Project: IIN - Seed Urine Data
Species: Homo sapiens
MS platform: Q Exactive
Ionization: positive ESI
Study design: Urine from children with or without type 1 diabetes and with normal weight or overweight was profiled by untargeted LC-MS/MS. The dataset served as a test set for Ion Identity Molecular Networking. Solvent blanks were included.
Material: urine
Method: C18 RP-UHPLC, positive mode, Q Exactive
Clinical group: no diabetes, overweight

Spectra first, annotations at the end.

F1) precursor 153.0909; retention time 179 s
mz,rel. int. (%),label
55.0183,16.5,C3H3O+ loss of C6H10O
55.0547,16.1,C4H7+ loss of C5H6O2
67.0545,100.0,C5H7+ loss of C4H6O2
79.0544,26.6,C6H7+ loss of C3H6O2
81.0700,42.9,C6H9+ loss of C3H4O2
83.0492,16.4,C5H7O+ loss of C4H6O
93.0698,69.2,C7H9+ loss of C2H4O2
97.0648,14.0,C6H9O+ loss of C3H4O
107.0490,14.5,C7H7O+ loss of C2H6O
107.0855,37.9,C8H11+ loss of CH2O2
109.1012,48.8,C8H13+ loss of CO2
110.0600,30.8,
111.0441,15.9,C6H7O2+ loss of C3H6
111.0804,19.7,C7H11O+ loss of C2H2O
125.0960,29.2,C8H13O+ loss of CO
126.0549,23.8,
135.0804,20.0,C9H11O+ loss of H2O
153.0910,87.9,C9H13O2+ (precursor)
F2) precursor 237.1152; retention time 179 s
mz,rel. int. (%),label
61.0400,6.7,
67.0545,19.0,C5H7+ loss of C5H14O4S
69.0701,5.4,C5H9+ loss of C5H12O4S
93.0699,9.5,C7H9+ loss of C3H12O4S
95.0854,44.8,C7H11+ loss of C3H10O4S
100.0756,9.1,
109.1011,100.0,C8H13+ loss of C2H8O4S
110.1045,4.6,
119.0854,10.3,C9H11+ loss of CH10O4S
127.1116,6.0,C8H15O+ loss of C2H6O3S
137.0960,25.8,C9H13O+ loss of CH8O3S
155.1065,43.8,C9H15O2+ loss of CH6O2S
F3) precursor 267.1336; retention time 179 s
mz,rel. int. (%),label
134.0963,67.6,C9H12N+ loss of C4H7NO4
161.1074,15.5,C10H13N2+ loss of C3H6O4
162.0913,30.2,C10H12NO+ loss of C3H7NO3
163.0752,9.8,C10H11O2+ loss of C3H8N2O2
191.0702,100.0,C11H11O3+ loss of C2H8N2O
192.0735,24.1,
197.0807,41.1,C10H13O4+ loss of C3H6N2
197.1283,15.9,C10H17N2O2+ loss of C3H2O2
209.0630,6.1,
222.0946,5.6,
239.1391,15.7,C12H19N2O3+ loss of CO
251.0732,4.2,
F4) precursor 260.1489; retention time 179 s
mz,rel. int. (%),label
61.0400,53.6,
86.0964,100.0,C5H12N+ loss of C7H10O5
95.0855,6.0,C7H11+ loss of C5H11NO5
101.0596,15.0,C5H9O2+ loss of C7H13NO3
111.0439,10.9,C6H7O2+ loss of C6H15NO3
119.0853,7.7,C9H11+ loss of C3H11NO5
129.0545,9.4,C6H9O3+ loss of C6H13NO2
130.0499,8.9,C5H8NO3+ loss of C7H14O2
132.1017,13.9,C6H14NO2+ loss of C6H8O3
135.0803,13.4,C9H11O+ loss of C3H11NO4
137.0962,6.2,C9H13O+ loss of C3H9NO4
153.0907,11.1,C9H13O2+ loss of C3H9NO3
181.0859,14.5,C10H13O3+ loss of C2H9NO2
196.1331,13.7,C11H18NO2+ loss of CH2O2 + H2O
199.0965,7.4,C10H15O4+ loss of C2H7NO
201.1118,10.9,C10H17O4+ loss of C2H5NO
214.1439,33.5,C11H20NO3+ loss of CH2O2
242.1389,7.6,C12H20NO4+ loss of H2O
F5) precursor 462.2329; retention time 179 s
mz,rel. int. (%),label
60.0812,9.0,C3H10N+
85.0284,100.0,C4H5O2+
97.1011,6.2,C7H13+
227.1277,20.2,C12H19O4+
286.2006,88.8,C15H28NO4+ loss of C6H8O6
287.2039,6.7,
462.2330,22.4,C21H36NO10+ (precursor)
F6) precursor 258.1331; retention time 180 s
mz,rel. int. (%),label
61.0400,24.6,
81.0336,9.0,C5H5O+ loss of C7H15NO4
86.0964,100.0,C5H12N+ loss of C7H8O5
95.0854,8.4,C7H11+ loss of C5H9NO5
99.0440,23.1,C5H7O2+ loss of C7H13NO3
126.0548,18.8,C6H8NO2+ loss of C6H12O3
127.0387,11.9,C6H7O3+ loss of C6H13NO2
130.0498,23.7,C5H8NO3+ loss of C7H12O2
132.1017,20.7,C6H14NO2+ loss of C6H6O3
148.0605,12.4,C5H10NO4+ loss of C7H10O
181.0860,10.9,C10H13O3+ loss of C2H7NO2
182.0964,12.7,
194.1174,68.8,C11H16NO2+ loss of CH2O2 + H2O
198.1123,27.0,C10H16NO3+ loss of C2H4O2
212.1280,45.4,C11H18NO3+ loss of CH2O2
222.1129,10.0,C12H16NO3+ loss of 2 H2O
240.1228,13.4,C12H18NO4+ loss of H2O
258.1333,10.4,C12H20NO5+ (precursor)
F7) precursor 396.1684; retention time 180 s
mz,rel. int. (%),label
61.0110,5.6,C2H5S+
83.0856,5.2,C6H11+
85.0285,5.1,C4H5O2+
97.1011,21.4,C7H13+
115.0575,5.0,C6H11S+
125.0960,38.4,C8H13O+
143.1066,13.5,C8H15O2+
203.1099,100.0,C10H19O2S+ loss of C6H11NO6
204.1134,4.9,
220.1366,22.8,C10H22NO2S+ loss of C6H8O6
F8) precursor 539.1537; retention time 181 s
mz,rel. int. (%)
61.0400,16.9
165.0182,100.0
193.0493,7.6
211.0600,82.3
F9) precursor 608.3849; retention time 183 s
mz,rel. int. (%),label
87.0440,12.5,C4H7O2+
89.0597,100.0,C4H9O2+
133.0858,56.8,C6H13O3+
177.1121,15.0,C8H17O4+
F10) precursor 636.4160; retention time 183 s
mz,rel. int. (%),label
87.0441,14.5,C4H7O2+
89.0597,100.0,C4H9O2+
103.0389,9.3,C4H7O3+
131.0702,5.0,C6H11O3+
133.0858,67.4,C6H13O3+
177.1120,19.7,C8H17O4+
F11) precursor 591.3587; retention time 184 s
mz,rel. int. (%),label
87.0440,17.7,C4H7O2+
89.0597,100.0,C4H9O2+
103.0389,40.5,
131.0702,5.6,C6H11O3+
133.0858,51.7,C6H13O3+
147.0650,4.1,
177.1120,10.0,C8H17O4+
F12) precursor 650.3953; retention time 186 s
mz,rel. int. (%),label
87.0441,25.9,C4H7O2+
89.0597,74.9,C4H9O2+
103.0389,100.0,C4H7O3+
103.0752,4.2,C5H11O2+
131.0702,8.2,C6H11O3+
133.0858,49.4,C6H13O3+
147.0650,10.2,C6H11O4+
175.0965,4.2,C8H15O4+
177.1120,12.1,C8H17O4+
F13) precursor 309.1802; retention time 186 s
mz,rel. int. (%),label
55.0547,16.7,C4H7+
83.0856,37.5,C6H11+
126.0913,100.0,C7H12NO+ loss of C9H13NO3
127.0949,4.1,
138.0912,4.3,C8H12NO+ loss of C8H13NO3
164.0710,4.2,C9H10NO2+ loss of C7H15NO2
165.0739,4.7,
166.0862,31.2,C9H12NO2+ loss of C7H13NO2
291.1696,46.4,C16H23N2O3+ loss of H2O
309.1794,9.3,C16H25N2O4+ (precursor)
F14) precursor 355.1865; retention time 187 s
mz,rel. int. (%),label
70.0654,11.3,C4H8N+
83.0855,20.6,C6H11+
84.0808,35.6,C5H10N+
85.0283,31.1,C4H5O2+
86.0964,11.0,C5H12N+
112.0756,60.7,C6H10NO+
114.0664,12.5,
126.0912,43.6,C7H12NO+
133.1010,13.8,C10H13+
170.0811,74.8,C8H12NO3+ loss of C9H15NO3
180.1011,20.0,C10H14NO2+ loss of C7H13NO4
194.0814,11.7,C10H12NO3+ loss of C7H15NO3
196.0967,31.3,C10H14NO3+ loss of C7H13NO3
237.1596,100.0,C13H21N2O2+ loss of C4H6O4
277.1550,11.3,C15H21N2O3+ loss of C2H6O3
295.1643,36.1,C15H23N2O4+ loss of C2H4O2
319.1647,18.8,C17H23N2O4+ loss of 2 H2O
337.1764,13.1,C17H25N2O5+ loss of H2O
F15) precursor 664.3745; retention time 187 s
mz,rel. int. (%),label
59.0495,4.0,C3H7O+
87.0440,10.6,C4H7O2+
89.0597,13.3,C4H9O2+
103.0389,100.0,C4H7O3+
103.0752,6.2,C5H11O2+
131.0701,4.9,C6H11O3+
133.0859,10.9,C6H13O3+
147.0650,12.2,C6H11O4+
191.0912,4.0,C8H15O5+
235.1174,5.5,C10H19O6+
F16) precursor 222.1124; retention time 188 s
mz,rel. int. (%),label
58.0655,100.0,C3H8N+ loss of C9H8O3
91.0541,94.9,C7H7+ loss of C5H9NO3
104.0705,89.4,C4H10NO2+ loss of C8H6O
162.1274,5.7,
176.1068,10.7,C11H14NO+ loss of CH2O2
F17) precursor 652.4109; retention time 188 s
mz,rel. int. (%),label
87.0440,14.5,C4H7O2+
89.0596,100.0,C4H9O2+
131.0702,4.4,C6H11O3+
133.0858,54.5,C6H13O3+
177.1120,12.4,C8H17O4+
F18) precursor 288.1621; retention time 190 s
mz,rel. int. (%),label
85.0285,33.3,C4H5O2+
91.0541,27.4,C7H7+ loss of C7H19NO3S
93.0698,29.3,C7H9+ loss of C7H17NO3S
105.0698,29.1,C8H9+ loss of C6H17NO3S
107.0855,41.1,C8H11+ loss of C6H15NO3S
109.0647,25.4,C7H9O+ loss of C7H17NO2S
131.0856,25.8,C10H11+ loss of C4H15NO3S
133.0647,26.2,C9H9O+ loss of C5H17NO2S
133.1011,76.7,C10H13+ loss of C4H13NO3S
135.0803,35.5,C9H11O+ loss of C5H15NO2S
147.1168,52.1,C11H15+ loss of C3H11NO3S
151.1116,30.4,C10H15O+ loss of C4H11NO2S
175.1116,72.3,C12H15O+ loss of C2H11NO2S
193.1222,100.0,C12H17O2+ loss of C2H9NOS
211.1329,52.5,C12H19O3+ loss of C2H7NS
225.0946,29.2,C12H17O2S+ loss of C2H9NO
271.1357,95.2,C14H23O3S+ loss of NH3
288.1614,28.0,C14H26NO3S+ (precursor)
F19) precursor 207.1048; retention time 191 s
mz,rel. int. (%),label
55.0183,14.4,C3H3O+ loss of C6H16O2S
55.0547,24.0,C4H7+ loss of C5H12O3S
65.0058,4.7,CH5OS+ loss of C8H14O2
67.0545,4.4,C5H7+ loss of C4H12O3S
69.0701,4.6,C5H9+ loss of C4H10O3S
73.0286,13.5,C3H5O2+ loss of C6H14OS
79.0543,4.8,C6H7+ loss of C3H12O3S
81.0699,6.2,C6H9+ loss of C3H10O3S
83.0855,16.5,C6H11+ loss of C3H8O3S
97.1011,45.8,C7H13+ loss of C2H6O3S
107.0854,6.5,C8H11+ loss of CH8O3S
125.0960,100.0,C8H13O+ loss of CH6O2S
143.1065,34.2,C8H15O2+ loss of CH4OS
147.0801,4.8,
189.0937,8.7,C9H17O2S+ loss of H2O
207.1043,5.6,C9H19O3S+ (precursor)
F20) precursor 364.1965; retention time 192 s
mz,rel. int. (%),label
57.0703,7.6,C4H9+
81.0699,6.6,C6H9+
85.0284,6.6,C4H5O2+
93.0698,25.8,C7H9+
95.0854,14.0,C7H11+
107.0854,53.0,C8H11+
108.0808,8.9,
135.1167,100.0,C10H15+
136.1201,4.9,
141.0181,20.8,C6H5O4+
153.1273,67.8,C10H17O+
159.0288,4.6,C6H7O5+
166.0862,5.4,C9H12NO2+ loss of C7H18O6
168.1018,24.0,C9H14NO2+ loss of C7H16O6
180.1017,15.6,C10H14NO2+ loss of C6H16O6
265.1428,4.7,C15H21O4+ loss of CH9NO4
305.1851,7.9,
311.1480,5.0,C16H23O6+ loss of 2 H2O + NH3

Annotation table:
F1 (153.0909): Ion formula C9H13O2+; adduct and structure open.
F2 (237.1152): C10H21O4S+; most likely C10H20O4S as [M+H]+. No structure assigned. Class: Hydroxy acids and derivatives.
Structure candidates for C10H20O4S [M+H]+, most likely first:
C[S+]([O-])CCCCCCC(O)CC(=O)O (in silico): 0.07
C[S+]([O-])CCCCCC(O)CCC(=O)O (in silico): 0.04
something else: 0.89
F3 (267.1336): Ion formula C13H19N2O4+; adduct and structure open. Class: Carboxylic acids and derivatives.
Structure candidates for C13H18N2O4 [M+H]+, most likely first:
CC(=O)NC(CCCCn1cccc1C=O)C(=O)O (in silico): 0.13
something else: 0.87
F4 (260.1489): C12H22NO5+; most likely C12H21NO5 as [M+H]+. No structure assigned. Class: Carboxylic acids and derivatives.
Structure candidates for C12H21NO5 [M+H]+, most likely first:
6-[(1-carboxy-3-methylbutyl)amino]-6-oxohexanoic acid, CC(C)CC(NC(=O)CCCCC(=O)O)C(=O)O (in silico): 0.05
CCC(C)C(NC(=O)CCCCC(=O)O)C(=O)O (in silico): 0.05
something else: 0.90
F5 (462.2329): Ion formula C21H36NO10+; adduct and structure open. Class: Fatty Acyls.
F6 (258.1331): C12H20NO5+; most likely C12H19NO5 as [M+H]+. No structure assigned. Class: Carboxylic acids and derivatives.
Structure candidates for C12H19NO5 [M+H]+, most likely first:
2-[[(E)-hept-2-enoyl]amino]pentanedioic acid, CCCCC=CC(=O)NC(CCC(=O)O)C(=O)O: 0.18
CCC(C)C(NC(=O)CC=CCC(=O)O)C(=O)O (in silico): 0.03
something else: 0.79
F7 (396.1684): Tentative composition C16H30NO8S+.
F8 (539.1537): Unassigned.
F9 (608.3849): Level 3: C26H54O14 | [M+NH4]+ | HO-PEG13-OH or isomer | OCCOCCOCCOCCOCCOCCOCCOCCOCCOCCOCCOCCOCCO
F10 (636.4160): C28H62NO14+; most likely C28H58O14 as [M+NH4]+. No structure assigned. Class: Organooxygen compounds.
Structure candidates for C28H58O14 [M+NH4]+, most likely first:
CCOCCOCCOCCOCCOCCOCCOCCOCCOCCOCCOCCOCCOCCO: 0.19
OCCOCCOCCOCCOCCOCCOCCCCOCCOCCOCCOCCOCCOCCO (in silico): 0.13
something else: 0.68
F11 (591.3587): C26H54O14, [M+H]+: HO-PEG13-OH or an isomer (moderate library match). OCCOCCOCCOCCOCCOCCOCCOCCOCCOCCOCCOCCOCCO
F12 (650.3953): C28H60NO15+; most likely C28H56O15 as [M+NH4]+. No structure assigned. Class: Carboxylic acids and derivatives.
Structure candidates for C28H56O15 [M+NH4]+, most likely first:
CCOC(=O)COCCOCCOCCOCCOCCOCCOCCOCCOCCOCCOCCOCCO (in silico): 0.06
COC(=O)CCOCCOCCOCCOCCOCCOCCOCCOCCOCCOCCOCCOCCO: 0.04
something else: 0.90
F13 (309.1802): Ion C16H25N2O4+; neutral C16H24N2O4, RDBE 6; structure open.
F14 (355.1865): Formula only (level 4): C17H26N2O6, [M+H]+.
F15 (664.3745): C28H58NO16+; most likely C28H54O16 as [M+NH4]+. No structure assigned. Class: Carboxylic acids and derivatives.
Structure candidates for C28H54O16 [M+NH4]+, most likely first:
COC(=O)CCOCCOCCOCCOCCOCCOCCOCCOCCOCCOCCOCCOCC(=O)O: 0.23
CC(=O)OCCOCCOCCOCCOCCOCCOCCOCCOCCOCCOCCOCCOCC(=O)O: 0.11
COC(=O)COCCOCCOCCOCCOCCOCCOCCOCCOCCOCCOCCOCC(=O)OC: 0.09
COC(=O)CCOCCOCCOCCOCCOCCOCCOCCOCCOCCOCCOCCOC(=O)OC (in silico): 0.03
something else: 0.54
F16 (222.1124): C12H16NO3+; most likely C12H15NO3 as [M+H]+. No structure assigned. Class: Carboxylic acids and derivatives.
F17 (652.4109): Tentative: HO-PEG14-OH (C28H58O15, [M+NH4]+), OCCOCCOCCOCCOCCOCCOCCOCCOCCOCCOCCOCCOCCOCCO, or a close isomer.
F18 (288.1621): Level 4: C14H26NO3S+.
F19 (207.1048): Ion formula C9H19O3S+; adduct and structure open.
F20 (364.1965): Ion formula C16H30NO8+; adduct and structure open. Class: Organooxygen compounds.
